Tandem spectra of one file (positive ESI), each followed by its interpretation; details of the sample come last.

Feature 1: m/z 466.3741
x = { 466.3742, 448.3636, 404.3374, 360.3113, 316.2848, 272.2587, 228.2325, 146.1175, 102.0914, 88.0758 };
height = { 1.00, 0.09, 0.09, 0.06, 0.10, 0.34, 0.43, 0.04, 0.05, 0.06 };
Best ion formula, uncertain: C24H52NO7+. (p = 0.51). RT = 7.6 min.
Annotated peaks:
  m/z 88.0758 C4H10NO+
  m/z 102.0914 C5H12NO+
  m/z 146.1175 C7H16NO2+
  m/z 228.2325 C14H30NO+
  m/z 272.2587 C16H34NO2+
  m/z 316.2848 C18H38NO3+
  m/z 360.3113 C20H42NO4+
  m/z 404.3374 C22H46NO5+
  m/z 448.3636 C24H50NO6+
  m/z 466.3742 C24H52NO7+ precursor

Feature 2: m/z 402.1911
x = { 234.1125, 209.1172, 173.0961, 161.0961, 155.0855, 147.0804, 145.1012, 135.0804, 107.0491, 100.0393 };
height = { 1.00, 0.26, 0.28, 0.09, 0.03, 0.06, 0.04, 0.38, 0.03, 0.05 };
The ion is C22H28NO6+. Class: Benzene and substituted derivatives. (p = 0.98). RT = 7.4 min.
Annotated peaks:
  m/z 100.0393 C4H6NO2+
  m/z 135.0804 C9H11O+
  m/z 147.0804 C10H11O+
  m/z 161.0961 C11H13O+
  m/z 173.0961 C12H13O+
  m/z 209.1172 C12H17O3+
  m/z 234.1125 C13H16NO3+

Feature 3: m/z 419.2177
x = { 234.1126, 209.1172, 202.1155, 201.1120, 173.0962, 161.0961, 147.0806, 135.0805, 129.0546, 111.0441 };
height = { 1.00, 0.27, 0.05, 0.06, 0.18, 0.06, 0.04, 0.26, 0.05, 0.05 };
Ion C22H31N2O6+, likely [M+NH4]+ of C22H27NO6; structure open. Class: Benzene and substituted derivatives. (p = 0.97). RT = 7.5 min.
Candidates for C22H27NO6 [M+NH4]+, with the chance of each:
  CC(C)(c1ccc(OCC(O)CO)cc1)c1ccc(OCC2CNC(=O)O2)cc1 (in silico): 0.19
  not listed: 0.81
Annotated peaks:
  m/z 111.0441 C6H7O2+
  m/z 129.0546 C6H9O3+
  m/z 135.0805 C9H11O+
  m/z 161.0961 C11H13O+
  m/z 173.0962 C12H13O+
  m/z 201.1120 C10H17O4+
  m/z 209.1172 C12H17O3+
  m/z 234.1126 C13H16NO3+

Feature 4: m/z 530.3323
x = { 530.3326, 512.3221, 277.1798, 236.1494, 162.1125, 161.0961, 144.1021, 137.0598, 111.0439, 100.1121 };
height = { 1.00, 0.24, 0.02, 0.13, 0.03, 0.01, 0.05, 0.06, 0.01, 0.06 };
Best ion formula, uncertain: C27H48NO9+. (p = 0.69). RT = 6.9 min.
Annotated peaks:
  m/z 100.1121 C6H14N+
  m/z 111.0439 C6H7O2+
  m/z 137.0598 C8H9O2+
  m/z 144.1021 C7H14NO2+
  m/z 161.0961 C11H13O+
  m/z 162.1125 C7H16NO3+
  m/z 236.1494 C10H22NO5+
  m/z 277.1798 C17H25O3+
  m/z 512.3221 C27H46NO8+
  m/z 530.3326 C27H48NO9+ precursor

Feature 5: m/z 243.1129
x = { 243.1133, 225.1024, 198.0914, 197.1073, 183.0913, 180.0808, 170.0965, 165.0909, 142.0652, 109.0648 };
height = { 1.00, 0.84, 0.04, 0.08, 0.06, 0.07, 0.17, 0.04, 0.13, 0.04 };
Ion C14H15N2O2+, likely [M+H]+ of C14H14N2O2; structure open. (p = 0.83). RT = 6.6 min.
Annotated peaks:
  m/z 109.0648 C7H9O+
  m/z 142.0652 C10H8N+
  m/z 165.0909 C10H13O2+
  m/z 170.0965 C12H12N+
  m/z 180.0808 C13H10N+
  m/z 183.0913 C12H11N2+
  m/z 197.1073 C13H13N2+
  m/z 198.0914 C13H12NO+
  m/z 225.1024 C14H13N2O+
  m/z 243.1133 C14H15N2O2+ precursor

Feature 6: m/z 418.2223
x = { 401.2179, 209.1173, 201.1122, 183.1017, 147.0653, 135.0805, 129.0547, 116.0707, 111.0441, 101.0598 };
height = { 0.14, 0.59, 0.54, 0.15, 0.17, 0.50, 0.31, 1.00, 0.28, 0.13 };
The ion is C23H32NO6+. Class: Benzene and substituted derivatives. (p = 0.99). RT = 6.7 min.
Annotated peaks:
  m/z 101.0598 C5H9O2+
  m/z 111.0441 C6H7O2+
  m/z 116.0707 C5H10NO2+
  m/z 129.0547 C6H9O3+
  m/z 135.0805 C9H11O+
  m/z 147.0653 C6H11O4+
  m/z 183.1017 C10H15O3+
  m/z 201.1122 C10H17O4+
  m/z 209.1173 C12H17O3+

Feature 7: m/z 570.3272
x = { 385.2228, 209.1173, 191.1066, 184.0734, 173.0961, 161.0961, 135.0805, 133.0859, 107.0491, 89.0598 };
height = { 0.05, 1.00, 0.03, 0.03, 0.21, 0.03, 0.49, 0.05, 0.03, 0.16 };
Best ion formula, uncertain: C29H48NO10+. (p = 0.60). RT = 7.3 min.
Annotated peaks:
  m/z 89.0598 C4H9O2+
  m/z 133.0859 C6H13O3+
  m/z 135.0805 C9H11O+
  m/z 173.0961 C12H13O+
  m/z 209.1173 C12H17O3+
  m/z 385.2228 C20H33O7+

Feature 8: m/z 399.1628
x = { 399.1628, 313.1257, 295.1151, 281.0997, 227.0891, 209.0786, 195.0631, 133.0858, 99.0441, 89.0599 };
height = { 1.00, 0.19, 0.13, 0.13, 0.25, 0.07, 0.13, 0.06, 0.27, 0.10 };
Ion C17H28NaO9+, likely [M+Na]+ of C17H28O9; structure open. Class: Carboxylic acids and derivatives. (p = 0.94). RT = 7.0 min.
Candidates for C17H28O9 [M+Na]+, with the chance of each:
  COC(=O)CC(C)OC(=O)CC(C)OC(=O)CC(C)OC(=O)CC(C)O (in silico): 0.10
  not listed: 0.90
Annotated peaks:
  m/z 89.0599 C4H9O2+
  m/z 99.0441 C5H7O2+
  m/z 133.0858 C6H13O3+
  m/z 195.0631 C8H12NaO4+
  m/z 209.0786 C9H14NaO4+
  m/z 227.0891 C9H16NaO5+
  m/z 281.0997 C12H18NaO6+
  m/z 295.1151 C13H20NaO6+
  m/z 313.1257 C13H22NaO7+
  m/z 399.1628 C17H28NaO9+ precursor

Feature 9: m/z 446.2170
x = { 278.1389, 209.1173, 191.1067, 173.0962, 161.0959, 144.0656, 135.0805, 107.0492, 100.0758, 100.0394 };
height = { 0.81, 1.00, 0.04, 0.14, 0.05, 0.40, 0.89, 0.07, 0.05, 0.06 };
The ion is C24H32NO7+. Class: Benzene and substituted derivatives. (p = 0.98). RT = 7.3 min.
Annotated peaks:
  m/z 100.0394 C4H6NO2+
  m/z 100.0758 C5H10NO+
  m/z 107.0492 C7H7O+
  m/z 135.0805 C9H11O+
  m/z 144.0656 C6H10NO3+
  m/z 161.0959 C11H13O+
  m/z 173.0962 C12H13O+
  m/z 191.1067 C12H15O2+
  m/z 209.1173 C12H17O3+
  m/z 278.1389 C15H20NO4+

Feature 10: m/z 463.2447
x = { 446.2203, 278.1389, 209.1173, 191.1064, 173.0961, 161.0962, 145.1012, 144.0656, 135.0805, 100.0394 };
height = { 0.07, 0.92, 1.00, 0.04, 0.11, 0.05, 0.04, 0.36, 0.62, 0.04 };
Ion C24H35N2O7+, likely [M+NH4]+ of C24H31NO7; structure open. Class: Benzene and substituted derivatives. (p = 0.92). RT = 7.3 min.
Annotated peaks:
  m/z 135.0805 C9H11O+
  m/z 144.0656 C6H10NO3+
  m/z 161.0962 C11H13O+
  m/z 173.0961 C12H13O+
  m/z 209.1173 C12H17O3+
  m/z 278.1389 C15H20NO4+

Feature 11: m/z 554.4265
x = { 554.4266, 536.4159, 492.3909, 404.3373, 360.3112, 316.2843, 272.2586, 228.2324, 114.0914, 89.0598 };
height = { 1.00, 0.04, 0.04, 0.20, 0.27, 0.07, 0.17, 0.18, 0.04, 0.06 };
Ion C28H60NO9+, likely [M+H]+ of C28H59NO9; structure open. (p = 0.76). RT = 7.7 min.
Candidates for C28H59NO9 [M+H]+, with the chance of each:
  CCCCCCCCCCN(CCOCCOCCOCCO)CCOCCOCCOCCOCCO (in silico): 0.21
  not listed: 0.79
Annotated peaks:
  m/z 89.0598 C4H9O2+
  m/z 114.0914 C6H12NO+
  m/z 228.2324 C14H30NO+
  m/z 272.2586 C16H34NO2+
  m/z 316.2843 C18H38NO3+
  m/z 360.3112 C20H42NO4+
  m/z 404.3373 C22H46NO5+
  m/z 492.3909 C26H54NO7+
  m/z 536.4159 C28H58NO8+
  m/z 554.4266 C28H60NO9+ precursor

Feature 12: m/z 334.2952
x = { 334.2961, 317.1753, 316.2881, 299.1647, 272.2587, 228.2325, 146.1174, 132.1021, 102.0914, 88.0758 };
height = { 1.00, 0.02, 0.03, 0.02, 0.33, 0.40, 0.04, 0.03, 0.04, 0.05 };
The ion is C18H40NO4+. (p = 0.97). RT = 7.3 min.
Annotated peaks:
  m/z 88.0758 C4H10NO+
  m/z 102.0914 C5H12NO+
  m/z 132.1021 C6H14NO2+
  m/z 146.1174 C7H16NO2+
  m/z 228.2325 C14H30NO+
  m/z 272.2587 C16H34NO2+
  m/z 334.2961 C18H40NO4+ precursor

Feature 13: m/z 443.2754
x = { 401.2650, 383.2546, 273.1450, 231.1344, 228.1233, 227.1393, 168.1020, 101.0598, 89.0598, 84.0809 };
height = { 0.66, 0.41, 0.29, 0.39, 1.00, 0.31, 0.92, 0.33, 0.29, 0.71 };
Ion C22H39N2O7+, likely [M+H]+ of C22H38N2O7; structure open. Class: Carboxylic acids and derivatives. (p = 0.85). RT = 7.3 min.
Annotated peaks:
  m/z 84.0809 C5H10N+
  m/z 89.0598 C4H9O2+
  m/z 101.0598 C5H9O2+
  m/z 168.1020 C9H14NO2+
  m/z 227.1393 C11H19N2O3+
  m/z 228.1233 C11H18NO4+
  m/z 231.1344 C10H19N2O4+
  m/z 273.1450 C12H21N2O5+
  m/z 383.2546 C20H35N2O5+
  m/z 401.2650 C20H37N2O6+

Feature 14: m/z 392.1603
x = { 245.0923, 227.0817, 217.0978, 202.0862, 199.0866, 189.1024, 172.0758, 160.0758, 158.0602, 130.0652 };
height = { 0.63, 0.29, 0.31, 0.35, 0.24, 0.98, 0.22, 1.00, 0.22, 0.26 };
Ion C22H22N3O4+, likely [M+H]+ of C22H21N3O4; structure open. (p = 0.98). RT = 6.9 min.
Candidates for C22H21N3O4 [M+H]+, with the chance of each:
  N#CCCOc1ccc(C2OC(c3c[nH]c4ccccc34)C(=O)NC2CO)cc1: 0.22
  not listed: 0.78
Annotated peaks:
  m/z 130.0652 C9H8N+
  m/z 158.0602 C10H8NO+
  m/z 160.0758 C10H10NO+
  m/z 172.0758 C11H10NO+
  m/z 189.1024 C11H13N2O+
  m/z 199.0866 C12H11N2O+
  m/z 202.0862 C12H12NO2+
  m/z 217.0978 C12H13N2O2+
  m/z 227.0817 C13H11N2O2+
  m/z 245.0923 C13H13N2O3+

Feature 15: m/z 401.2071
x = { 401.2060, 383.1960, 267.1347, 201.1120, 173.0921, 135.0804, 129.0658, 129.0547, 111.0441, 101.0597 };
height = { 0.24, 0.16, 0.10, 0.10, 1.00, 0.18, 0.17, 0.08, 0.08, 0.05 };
Ion C22H29N2O5+, likely [M+H]+ of C22H28N2O5; structure open. Class: Benzene and substituted derivatives. (p = 0.97). RT = 6.9 min.
Annotated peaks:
  m/z 101.0597 C5H9O2+
  m/z 111.0441 C6H7O2+
  m/z 129.0547 C6H9O3+
  m/z 129.0658 C5H9N2O2+
  m/z 135.0804 C9H11O+
  m/z 173.0921 C7H13N2O3+
  m/z 201.1120 C10H17O4+
  m/z 267.1347 C13H19N2O4+
  m/z 383.1960 C22H27N2O4+
  m/z 401.2060 C22H29N2O5+ precursor

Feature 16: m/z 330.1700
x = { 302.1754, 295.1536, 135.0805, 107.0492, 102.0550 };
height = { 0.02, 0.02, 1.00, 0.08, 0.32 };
Ion C19H24NO4+, likely [M+H]+ of C19H23NO4; structure open. Class: Benzene and substituted derivatives. (p = 0.98). RT = 7.3 min.
Candidates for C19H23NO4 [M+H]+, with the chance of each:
  CC(C)(c1ccc(O)cc1)c1ccc(OCC(O)CNC=O)cc1 (in silico): 0.20
  not listed: 0.80
Annotated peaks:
  m/z 102.0550 C4H8NO2+
  m/z 107.0492 C7H7O+
  m/z 135.0805 C9H11O+

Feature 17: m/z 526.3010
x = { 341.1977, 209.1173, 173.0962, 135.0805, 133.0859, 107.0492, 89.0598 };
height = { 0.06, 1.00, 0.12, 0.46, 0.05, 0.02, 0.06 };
Ion C27H44NO9+, likely [M+NH4]+ of C27H40O9; structure open. Class: Benzene and substituted derivatives. (p = 1.00). RT = 7.2 min.
Candidates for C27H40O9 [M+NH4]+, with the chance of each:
  CC(C)(c1ccc(OCC(O)CO)cc1)c1ccc(OCC(O)COCCOCCOCCO)cc1 (in silico): 0.16
  not listed: 0.84
Annotated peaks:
  m/z 89.0598 C4H9O2+
  m/z 133.0859 C6H13O3+
  m/z 135.0805 C9H11O+
  m/z 173.0962 C12H13O+
  m/z 209.1173 C12H17O3+

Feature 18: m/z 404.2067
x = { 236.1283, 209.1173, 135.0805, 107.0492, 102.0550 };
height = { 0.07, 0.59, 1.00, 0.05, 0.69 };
Ion C22H30NO6+, likely [M+H]+ of C22H29NO6; structure open. Class: Benzene and substituted derivatives. (p = 0.95). RT = 6.7 min.
Annotated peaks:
  m/z 102.0550 C4H8NO2+
  m/z 107.0492 C7H7O+
  m/z 135.0805 C9H11O+
  m/z 209.1173 C12H17O3+
  m/z 236.1283 C13H18NO3+

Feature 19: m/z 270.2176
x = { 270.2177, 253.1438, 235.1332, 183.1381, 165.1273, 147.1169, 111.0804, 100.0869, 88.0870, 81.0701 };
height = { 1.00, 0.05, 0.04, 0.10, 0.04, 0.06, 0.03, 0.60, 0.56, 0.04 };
Ion C14H28N3O2+, likely [M+H]+ of C14H27N3O2; structure open. (p = 0.72). RT = 6.0 min.
Annotated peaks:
  m/z 81.0701 C6H9+
  m/z 88.0870 C3H10N3+
  m/z 100.0869 C4H10N3+
  m/z 111.0804 C7H11O+
  m/z 147.1169 C11H15+
  m/z 165.1273 C11H17O+
  m/z 183.1381 C11H19O2+
  m/z 270.2177 C14H28N3O2+ precursor

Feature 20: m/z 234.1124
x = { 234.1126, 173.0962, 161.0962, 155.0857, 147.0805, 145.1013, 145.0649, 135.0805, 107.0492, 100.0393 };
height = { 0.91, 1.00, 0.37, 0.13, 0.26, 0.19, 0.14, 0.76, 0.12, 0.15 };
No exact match. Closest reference: Metaxalone, Cc1cc(C)cc(OCC2CNC(=O)O2)c1 ([M+H]+ 222.1125), shifted by +12.0000 (+C). Formula C13H15NO3, [M+H]+. Treat the relationship as a lead only. RT = 7.5 min.
Annotated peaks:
  m/z 100.0393 C4H6NO2+
  m/z 107.0492 C7H7O+
  m/z 135.0805 C9H11O+
  m/z 145.0649 C10H9O+
  m/z 145.1013 C11H13+
  m/z 147.0805 C10H11O+
  m/z 155.0857 C12H11+
  m/z 161.0962 C11H13O+
  m/z 173.0962 C12H13O+
  m/z 234.1126 C13H16NO3+ precursor

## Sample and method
Source given for the study: environmental samples
Acquired on: Q Exactive
Study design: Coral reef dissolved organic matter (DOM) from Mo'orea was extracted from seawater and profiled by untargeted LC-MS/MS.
Setting: coral reef, Mo'orea
Material: seawater DOM (PPL extract)
Method: Q Exactive LC-MS/MS, PPL extract
Data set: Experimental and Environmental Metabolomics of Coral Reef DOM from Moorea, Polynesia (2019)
